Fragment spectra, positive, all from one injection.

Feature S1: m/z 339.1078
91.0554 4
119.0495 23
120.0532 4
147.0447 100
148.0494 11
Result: [M+H]+ of 1,3,4-trihydroxy-5-[(E)-3-(4-hydroxyphenyl)prop-2-enoyl]oxycyclohexane-1-carboxylic acid (C16H18O8); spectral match. O=C(C=Cc1ccc(O)cc1)OC1CC(O)(C(=O)O)CC(O)C1O The spectrum does not separate it from 4-P-Coumaroylquinic acid (O=C(C=Cc1ccc(O)cc1)OC1C(O)CC(O)(C(=O)O)CC1O). RT = 3.3 min.
Assigned peaks: m/z 91.0554 C7H7+; m/z 119.0495 C8H7O+; m/z 147.0447 C9H7O2+

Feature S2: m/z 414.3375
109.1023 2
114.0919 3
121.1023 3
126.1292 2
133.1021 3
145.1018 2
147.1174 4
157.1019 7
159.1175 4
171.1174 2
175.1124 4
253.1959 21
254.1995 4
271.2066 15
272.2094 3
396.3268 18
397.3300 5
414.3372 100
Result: [M+H]+, C27H43NO2, OC1CCC2(C)C(=CCC3C2CCC2(C)C3CC3OC4(CCC(C)CN4)C(C)C32)C1, Solasodine [level 2]. RT = 4.5 min.
Assigned peaks: m/z 109.1023 C8H13+; m/z 114.0919 C6H12NO+; m/z 121.1023 C9H13+; m/z 126.1292 C8H16N+; m/z 133.1021 C10H13+; m/z 145.1018 C11H13+; m/z 147.1174 C11H15+; m/z 157.1019 C12H13+; m/z 159.1175 C12H15+; m/z 171.1174 C13H15+; m/z 175.1124 C12H15O+; m/z 253.1959 C19H25+; m/z 271.2066 C19H27O+; m/z 396.3268 C27H42NO+ (loss of H2O); m/z 414.3372 C27H44NO2+ precursor

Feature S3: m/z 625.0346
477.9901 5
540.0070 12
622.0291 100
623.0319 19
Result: No annotation. RT = 1.8 min

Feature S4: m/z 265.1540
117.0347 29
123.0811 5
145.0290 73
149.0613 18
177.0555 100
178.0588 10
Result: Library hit: Feruloylputrescine; C14H20N2O3; [M+H]+; c1(OC)cc(C=CC(=O)NCCCCN)ccc1O. RT = 2.3 min.
Assigned peaks: m/z 117.0347 C8H5O+; m/z 145.0290 C9H5O2+; m/z 149.0613 C9H9O2+; m/z 177.0555 C10H9O3+ feruloyl acylium

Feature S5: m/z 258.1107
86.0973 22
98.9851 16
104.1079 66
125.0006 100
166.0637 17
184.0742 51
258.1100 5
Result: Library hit: Glycero-3-phosphocholine; C8H20NO6P; [M+H]+; C[N+](C)(C)CCOP(=O)([O-])OCC(O)CO. RT = 0.2 min.
Assigned peaks: m/z 86.0973 C5H12N+; m/z 98.9851 H4O4P+; m/z 104.1079 C5H14NO+ choline; m/z 125.0006 C2H6O4P+; m/z 166.0637 C5H13NO3P+ (loss of C3H8O3); m/z 184.0742 C5H15NO4P+ phosphocholine head group; m/z 258.1100 C8H21NO6P+ precursor

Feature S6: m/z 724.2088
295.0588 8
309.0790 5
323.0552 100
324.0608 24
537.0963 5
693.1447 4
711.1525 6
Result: Ion C32H38NO18+, likely [M+NH4]+ of C32H34O18; structure open. Another ion of the same compound would help confirm this. (p = 0.91). RT = 3.5 min.
Assigned peaks: m/z 309.0790 C18H13O5+; m/z 323.0552 C18H11O6+

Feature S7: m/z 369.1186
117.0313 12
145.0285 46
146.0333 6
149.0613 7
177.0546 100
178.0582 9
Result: Neutral formula C17H20O9 ([M+H]+); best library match 4-Feruloylquinic acid, SMILES C(=Cc1ccc(O)c(OC)c1)C(=O)OC1C(O)CC(O)(C(=O)O)CC1O. The spectrum does not separate it from 3-O-Feruloylquinic acid (COc1cc(C=CC(=O)OC2CC(O)(C(=O)O)CC(O)C2O)ccc1O). RT = 3.5 min.
Assigned peaks: m/z 145.0285 C9H5O2+; m/z 149.0613 C9H9O2+; m/z 177.0546 C10H9O3+

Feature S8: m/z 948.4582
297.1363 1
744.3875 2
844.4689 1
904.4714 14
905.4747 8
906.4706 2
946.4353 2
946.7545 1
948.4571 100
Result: Not annotated. RT = 4.5 min

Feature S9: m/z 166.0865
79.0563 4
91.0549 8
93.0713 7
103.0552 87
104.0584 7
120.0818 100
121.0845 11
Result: Phenylalanine, C9H11NO2, [M+H]+, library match (level 2). SMILES C(c1ccccc1)C(N)C(=O)O. RT = 0.5 min.
Assigned peaks: m/z 79.0563 C6H7+ (loss of C3H5NO2); m/z 91.0549 C7H7+ benzyl/tropylium; m/z 93.0713 C7H9+ (loss of C2H3NO2); m/z 103.0552 C8H7+ (loss of CH5NO2); m/z 120.0818 C8H10N+ phenylalanine immonium

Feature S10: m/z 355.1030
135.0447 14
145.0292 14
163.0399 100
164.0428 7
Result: [M+H]+, C16H18O9, O=C(C=Cc1ccc(O)c(O)c1)OC1CC(O)(C(=O)O)CC(O)C1O, Chlorogenic Acid [level 2] Alternative with the same formula: Cryptochlorogenic acid (O=C(C=Cc1ccc(O)c(O)c1)OC1C(O)CC(O)(C(=O)O)CC1O). RT = 2.5 min.
Assigned peaks: m/z 135.0447 C8H7O2+; m/z 145.0292 C9H5O2+; m/z 163.0399 C9H7O3+

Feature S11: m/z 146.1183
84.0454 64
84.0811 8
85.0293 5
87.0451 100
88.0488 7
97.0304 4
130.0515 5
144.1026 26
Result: The ion is C7H16NO2+. (p = 0.99). RT = 0.3 min.
Assigned peaks: m/z 84.0454 C4H6NO+ (loss of C3H10O); m/z 84.0811 C5H10N+ (loss of C2H6O2); m/z 87.0451 C4H7O2+ (loss of C3H9N)

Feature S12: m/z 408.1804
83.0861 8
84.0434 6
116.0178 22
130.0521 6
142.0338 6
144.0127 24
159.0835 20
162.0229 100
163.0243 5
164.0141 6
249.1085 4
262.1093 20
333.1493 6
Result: Ion C16H30N3O7S+, likely [M+H]+ of C16H29N3O7S; structure open. (p = 0.98). RT = 2.9 min.
Assigned peaks: m/z 83.0861 C6H11+; m/z 84.0434 C4H6NO+; m/z 116.0178 C4H6NOS+; m/z 130.0521 C5H8NO3+; m/z 144.0127 C5H6NO2S+; m/z 162.0229 C5H8NO3S+; m/z 262.1093 C14H16NO4+; m/z 333.1493 C14H25N2O5S+ (loss of C2H5NO2)
Ranked candidates for C16H29N3O7S [M+H]+: 0.30 CCCC(CCO)SCC(NC(=O)CCC(N)C(=O)O)C(=O)NCC(=O)O; 0.70 something else

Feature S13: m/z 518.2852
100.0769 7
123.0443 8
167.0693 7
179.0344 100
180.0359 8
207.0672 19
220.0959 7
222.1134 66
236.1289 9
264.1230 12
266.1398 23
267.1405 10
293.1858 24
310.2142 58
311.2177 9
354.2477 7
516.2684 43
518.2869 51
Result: Ion C27H40N3O7+, likely [M+H]+ of C27H39N3O7; structure open. (p = 0.93). RT = 3.8 min.
Assigned peaks: m/z 100.0769 C5H10NO+; m/z 179.0344 C9H7O4+; m/z 207.0672 C11H11O4+; m/z 222.1134 C12H16NO3+; m/z 236.1289 C13H18NO3+; m/z 266.1398 C14H20NO4+; m/z 293.1858 C16H25N2O3+; m/z 310.2142 C16H28N3O3+; m/z 518.2869 C27H40N3O7+ precursor
Ranked candidates for C27H39N3O7 [M+H]+: 0.21 COc1cc(CCC(=O)NCCCCNCCCNC(=O)CCc2ccc(O)c(O)c2)cc(OC)c1O (in silico); 0.79 something else

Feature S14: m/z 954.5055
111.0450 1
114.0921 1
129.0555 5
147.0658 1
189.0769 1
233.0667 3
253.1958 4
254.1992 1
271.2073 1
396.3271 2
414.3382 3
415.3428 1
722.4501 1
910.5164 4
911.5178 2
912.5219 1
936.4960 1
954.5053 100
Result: Ion C48H76NO18+, likely [M+H]+ of C48H75NO18; structure open. Likely class: Steroids and steroid derivatives. (p = 0.93). RT = 4.7 min.
Assigned peaks: m/z 111.0450 C6H7O2+; m/z 114.0921 C6H12NO+; m/z 129.0555 C6H9O3+; m/z 147.0658 C6H11O4+; m/z 189.0769 C8H13O5+; m/z 233.0667 C9H13O7+; m/z 253.1958 C19H25+; m/z 271.2073 C19H27O+; m/z 396.3271 C27H42NO+; m/z 414.3382 C27H44NO2+; m/z 910.5164 C47H76NO16+ (loss of CO2); m/z 936.4960 C48H74NO17+ (loss of H2O); m/z 954.5053 C48H76NO18+ precursor

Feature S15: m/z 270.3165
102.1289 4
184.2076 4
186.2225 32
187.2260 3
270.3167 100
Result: The ion is C18H40N+. Likely class: Organonitrogen compounds. (p = 1.00). RT = 6.7 min.
Assigned peaks: m/z 102.1289 C6H16N+; m/z 184.2076 C12H26N+ (loss of C6H14); m/z 186.2225 C12H28N+ (loss of C6H12); m/z 270.3167 C18H40N+ precursor

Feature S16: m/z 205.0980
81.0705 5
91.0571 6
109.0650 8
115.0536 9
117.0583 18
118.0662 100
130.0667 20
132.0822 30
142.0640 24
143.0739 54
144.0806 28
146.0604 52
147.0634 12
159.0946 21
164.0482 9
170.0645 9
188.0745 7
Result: Neutral formula C11H12N2O2 ([M+H]+); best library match Tryptophan, SMILES NC(Cc1c[nH]c2ccccc12)C(=O)O. RT = 1.0 min.
Assigned peaks: m/z 115.0536 C9H7+ (loss of C2H6N2O2); m/z 118.0662 C8H8N+ (loss of C3H5NO2); m/z 130.0667 C9H8N+ indolylmethyl (quinolinium); m/z 132.0822 C9H10N+ (loss of C2H3NO2); m/z 144.0806 C10H10N+ (loss of CH3NO2); m/z 146.0604 C9H8NO+ (loss of C2H5NO)

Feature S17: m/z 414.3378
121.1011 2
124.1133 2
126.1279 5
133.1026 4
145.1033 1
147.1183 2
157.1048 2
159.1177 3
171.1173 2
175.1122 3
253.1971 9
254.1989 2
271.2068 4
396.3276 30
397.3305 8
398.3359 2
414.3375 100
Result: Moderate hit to Solasodine, CC1CCC2(NC1)OC1CC3C4CC=C5CC(O)CCC5(C)C4CCC3(C)C1C2C; C27H43NO2 as [M+H]+. The formula is firmer than the structure. RT = 4.2 min.
Assigned peaks: m/z 126.1279 C8H16N+; m/z 147.1183 C11H15+; m/z 159.1177 C12H15+; m/z 171.1173 C13H15+; m/z 175.1122 C12H15O+; m/z 253.1971 C19H25+; m/z 271.2068 C19H27O+; m/z 396.3276 C27H42NO+ (loss of H2O); m/z 414.3375 C27H44NO2+ precursor

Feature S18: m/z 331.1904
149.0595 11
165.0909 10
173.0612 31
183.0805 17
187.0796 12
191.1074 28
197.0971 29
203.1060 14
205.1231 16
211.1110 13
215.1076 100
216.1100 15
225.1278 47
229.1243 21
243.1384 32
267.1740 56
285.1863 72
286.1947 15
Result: Tentative: carnosol (C20H26O4, [M+H]+), CC(C)c1cc2c(c(O)c1O)C13CCCC(C)(C)C1CC2OC3=O, or a close isomer. RT = 6.6 min.
Assigned peaks: m/z 149.0595 C9H9O2+; m/z 165.0909 C10H13O2+; m/z 173.0612 C11H9O2+; m/z 183.0805 C13H11O+; m/z 191.1074 C12H15O2+; m/z 197.0971 C14H13O+; m/z 203.1060 C13H15O2+; m/z 205.1231 C13H17O2+; m/z 211.1110 C15H15O+; m/z 215.1076 C14H15O2+; m/z 225.1278 C16H17O+; m/z 229.1243 C15H17O2+; m/z 243.1384 C16H19O2+ (loss of C4H8O2); m/z 267.1740 C19H23O+ (loss of CH2O2 + H2O); m/z 285.1863 C19H25O2+ (loss of CH2O2)

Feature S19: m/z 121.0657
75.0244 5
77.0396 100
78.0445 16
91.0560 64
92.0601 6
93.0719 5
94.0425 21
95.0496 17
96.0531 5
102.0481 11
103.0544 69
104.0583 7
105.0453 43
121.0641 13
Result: The ion is C8H9O+. (p = 1.00). RT = 0.4 min.
Assigned peaks: m/z 77.0396 C6H5+ (loss of C2H4O); m/z 91.0560 C7H7+ (loss of CH2O); m/z 93.0719 C7H9+ (loss of CO); m/z 95.0496 C6H7O+ (loss of C2H2); m/z 103.0544 C8H7+ (loss of H2O); m/z 121.0641 C8H9O+ precursor

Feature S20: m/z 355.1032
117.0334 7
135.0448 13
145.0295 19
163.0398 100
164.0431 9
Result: Chlorogenic Acid, C16H18O9, [M+H]+, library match (level 2). SMILES O=C(C=Cc1ccc(O)c(O)c1)OC1CC(O)(C(=O)O)CC(O)C1O The spectrum does not separate it from Cryptochlorogenic acid (O=C(C=Cc1ccc(O)c(O)c1)OC1C(O)CC(O)(C(=O)O)CC1O). RT = 2.4 min.
Assigned peaks: m/z 117.0334 C8H5O+; m/z 135.0448 C8H7O2+; m/z 145.0295 C9H5O2+; m/z 163.0398 C9H7O3+

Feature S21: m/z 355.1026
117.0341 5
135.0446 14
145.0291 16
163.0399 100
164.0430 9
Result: [M+H]+ of Chlorogenic Acid (C16H18O9); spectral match. O=C(C=Cc1ccc(O)c(O)c1)OC1CC(O)(C(=O)O)CC(O)C1O Alternative with the same formula: Cryptochlorogenic acid (O=C(C=Cc1ccc(O)c(O)c1)OC1C(O)CC(O)(C(=O)O)CC1O). RT = 2.4 min.
Assigned peaks: m/z 117.0341 C8H5O+; m/z 135.0446 C8H7O2+; m/z 145.0291 C9H5O2+; m/z 163.0399 C9H7O3+

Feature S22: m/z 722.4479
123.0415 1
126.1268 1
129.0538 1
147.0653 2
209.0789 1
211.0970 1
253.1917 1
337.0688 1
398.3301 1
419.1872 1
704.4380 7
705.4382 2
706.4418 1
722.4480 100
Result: Formula only (level 4): C39H56FN7O5, [M+H]+. RT = 4.2 min.
Assigned peaks: m/z 126.1268 C8H16N+; m/z 147.0653 C6H11O4+; m/z 704.4380 C39H55FN7O4+ (loss of H2O); m/z 722.4480 C39H57FN7O5+ precursor

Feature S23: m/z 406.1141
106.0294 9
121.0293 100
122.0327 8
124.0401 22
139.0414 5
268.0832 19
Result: Ion C19H20NO9+, likely [M+H]+ of C19H19NO9; structure open. (p = 0.98). RT = 3.5 min.
Assigned peaks: m/z 106.0294 C6H4NO+; m/z 121.0293 C7H5O2+; m/z 124.0401 C6H6NO2+; m/z 139.0414 C7H7O3+; m/z 268.0832 C12H14NO6+
Ranked candidates for C19H19NO9 [M+H]+: 0.16 O=C(OCC1OC(OC(=O)c2ccc(O)cc2)C(O)C(O)C1O)c1cccnc1 (in silico); 0.03 O=C(OCC1OC(OC(=O)c2cccnc2)C(O)C(O)C1O)c1ccc(O)cc1 (in silico); 0.81 something else

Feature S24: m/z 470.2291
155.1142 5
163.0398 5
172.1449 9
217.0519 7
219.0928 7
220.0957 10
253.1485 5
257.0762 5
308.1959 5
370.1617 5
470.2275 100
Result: Ion C25H32N3O6+, likely [M+H]+ of C25H31N3O6; structure open. (p = 0.91). RT = 3.1 min.
Assigned peaks: m/z 163.0398 C9H7O3+; m/z 172.1449 C8H18N3O+; m/z 217.0519 C12H9O4+; m/z 219.0928 C15H11N2+; m/z 257.0762 C10H13N2O6+; m/z 470.2275 C25H32N3O6+ precursor

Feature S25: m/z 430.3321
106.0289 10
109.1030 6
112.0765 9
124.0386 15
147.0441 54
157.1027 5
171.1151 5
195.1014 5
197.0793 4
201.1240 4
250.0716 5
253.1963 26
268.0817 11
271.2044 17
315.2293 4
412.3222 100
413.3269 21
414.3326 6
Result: Ion C27H44NO3+, likely [M+H]+ of C27H43NO3; structure open. (p = 0.95). RT = 3.9 min.
Assigned peaks: m/z 106.0289 C6H4NO+; m/z 109.1030 C8H13+; m/z 112.0765 C6H10NO+; m/z 124.0386 C6H6NO2+; m/z 147.0441 C9H7O2+; m/z 157.1027 C12H13+; m/z 195.1014 C11H15O3+; m/z 253.1963 C19H25+; m/z 271.2044 C19H27O+; m/z 412.3222 C27H42NO2+ (loss of H2O)
Ranked candidates for C27H43NO3 [M+H]+: 0.06 CC1CNC2(OC3CC4C5CC=C6CC(O)CCC6(C)C5CCC4(C)C3C2C)C(O)C1; 0.04 CC1CCC2(NC1)OC1CC3C4CC=C5CC(O)CCC5(C)C4CC(O)C3(C)C1C2C; 0.03 Peiminine, CC1CCC2N(C1)CC1C3CC4C(CC(=O)C5CC(O)CCC54C)C3CCC1C2(C)O; 0.87 something else

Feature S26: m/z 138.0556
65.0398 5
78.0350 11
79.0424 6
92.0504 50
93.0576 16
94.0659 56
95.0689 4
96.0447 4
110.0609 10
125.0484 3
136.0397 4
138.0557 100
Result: The ion is C7H8NO2+. Likely class: Pyridines and derivatives. (p = 1.00). RT = 0.2 min.
Assigned peaks: m/z 65.0398 C5H5+ (loss of C2H3NO2); m/z 78.0350 C5H4N+ (loss of C2H4O2); m/z 92.0504 C6H6N+ (loss of CH2O2); m/z 94.0659 C6H8N+ (loss of CO2); m/z 96.0447 C5H6NO+ (loss of C2H2O); m/z 110.0609 C6H8NO+ (loss of CO); m/z 138.0557 C7H8NO2+ precursor

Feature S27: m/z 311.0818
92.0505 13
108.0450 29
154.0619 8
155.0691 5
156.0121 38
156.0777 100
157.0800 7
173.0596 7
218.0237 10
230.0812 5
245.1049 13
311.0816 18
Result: The ion is C12H15N4O4S+. Likely class: Benzene and substituted derivatives. (p = 1.00). RT = 4.3 min.
Assigned peaks: m/z 92.0505 C6H6N+; m/z 108.0450 C6H6NO+; m/z 154.0619 C6H8N3O2+; m/z 156.0121 C6H6NO2S+; m/z 156.0777 C6H10N3O2+; m/z 218.0237 C6H8N3O4S+ (loss of C6H7N); m/z 245.1049 C12H13N4O2+ (loss of H2O2S); m/z 311.0816 C12H15N4O4S+ precursor

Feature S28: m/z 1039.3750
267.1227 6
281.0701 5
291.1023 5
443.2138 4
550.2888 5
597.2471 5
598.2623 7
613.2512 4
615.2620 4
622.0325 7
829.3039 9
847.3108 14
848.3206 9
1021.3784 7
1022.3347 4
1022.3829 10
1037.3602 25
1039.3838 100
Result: Not annotated. RT = 5.7 min

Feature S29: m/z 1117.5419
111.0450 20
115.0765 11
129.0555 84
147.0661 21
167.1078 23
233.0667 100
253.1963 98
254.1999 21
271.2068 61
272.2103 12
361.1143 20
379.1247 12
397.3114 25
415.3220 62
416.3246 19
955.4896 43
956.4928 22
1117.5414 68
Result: Best ion formula, uncertain: C54H85O24+. (p = 0.84). RT = 4.8 min.
Assigned peaks: m/z 111.0450 C6H7O2+; m/z 115.0765 C6H11O2+; m/z 129.0555 C6H9O3+; m/z 147.0661 C6H11O4+; m/z 167.1078 C10H15O2+; m/z 233.0667 C9H13O7+; m/z 253.1963 C19H25+; m/z 271.2068 C19H27O+; m/z 361.1143 C15H21O10+; m/z 379.1247 C15H23O11+; m/z 397.3114 C27H41O2+; m/z 415.3220 C27H43O3+; m/z 955.4896 C48H75O19+; m/z 1117.5414 C54H85O24+ precursor

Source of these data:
Study organism: Homo sapiens
Acquired on: maXis
Preparation in this study: Ethanol extraction of food, fecal and plasma samples; C18 reversed-phase UHPLC, positive polarity, Bruker maXis Impact qTOF LC-MS/MS.
Sample: material: eggplant; extract: ethanol; method: C18 RP-UHPLC, positive polarity, Bruker maXis Impact
Project: CIAO C18-LC-MS/MS Positive Polarity
Keywords: fecal, plasma, food
Accession: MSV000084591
